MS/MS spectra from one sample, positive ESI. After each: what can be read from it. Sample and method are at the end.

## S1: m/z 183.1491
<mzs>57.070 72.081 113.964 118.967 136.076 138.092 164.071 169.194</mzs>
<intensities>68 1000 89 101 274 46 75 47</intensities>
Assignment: Ion formula C10H19N2O+; adduct and structure open. It comes off at 199 s.
Fragment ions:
- 57.070: C4H9+
- 72.081: C4H10N+
- 138.092: C8H12NO+ loss of C2H7N

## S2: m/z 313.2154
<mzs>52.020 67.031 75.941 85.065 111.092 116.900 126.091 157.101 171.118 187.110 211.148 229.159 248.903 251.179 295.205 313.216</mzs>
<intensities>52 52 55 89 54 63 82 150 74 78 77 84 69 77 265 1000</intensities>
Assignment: Ion formula probably C21H29O2+. It comes off at 200 s.
Possible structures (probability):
- dydrogesterone, CC(=O)C1CCC2C3C=CC4=CC(=O)CCC4(C)C3CCC12C as [M+H]+: 0.34
- 6beta-hydroxyprogesterone, CC(=O)C1CCC2C3CC(O)C4=CC(=O)CCC4(C)C3CCC12C as [M+H-H2O]+: 0.10
- CC1(C)CC2(C)C(=CC1=O)C=CC1C3CCC(=O)C3(C)CCC12 as [M+H]+: 0.03
- not listed: 0.53
Fragment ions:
- 85.065: C5H9O+
- 157.101: C12H13+
- 211.148: C16H19+
- 229.159: C16H21O+ loss of C5H8O
- 251.179: C19H23+ loss of C2H6O2
- 295.205: C21H27O+ loss of H2O
- 313.216: C21H29O2+ (precursor)

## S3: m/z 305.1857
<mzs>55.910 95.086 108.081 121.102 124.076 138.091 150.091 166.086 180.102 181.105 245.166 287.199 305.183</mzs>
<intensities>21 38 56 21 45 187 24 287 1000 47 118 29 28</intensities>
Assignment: Ion formula C17H25N2O3+; adduct and structure open. It comes off at 202 s.
Fragment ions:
- 108.081: C7H10N+
- 124.076: C7H10NO+
- 138.091: C8H12NO+
- 166.086: C9H12NO2+
- 180.102: C10H14NO2+
- 245.166: C15H21N2O+ loss of C2H4O2
- 305.183: C17H25N2O3+ (precursor)

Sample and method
Organism or sample type: Rattus
MS platform: Q Exactive
Preparation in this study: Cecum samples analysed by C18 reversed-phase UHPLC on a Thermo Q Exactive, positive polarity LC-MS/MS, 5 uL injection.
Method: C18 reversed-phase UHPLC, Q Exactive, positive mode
Material: cecum
Title: SEED - Rat Cecum
Keywords: SEED, CMI, rat, cecum
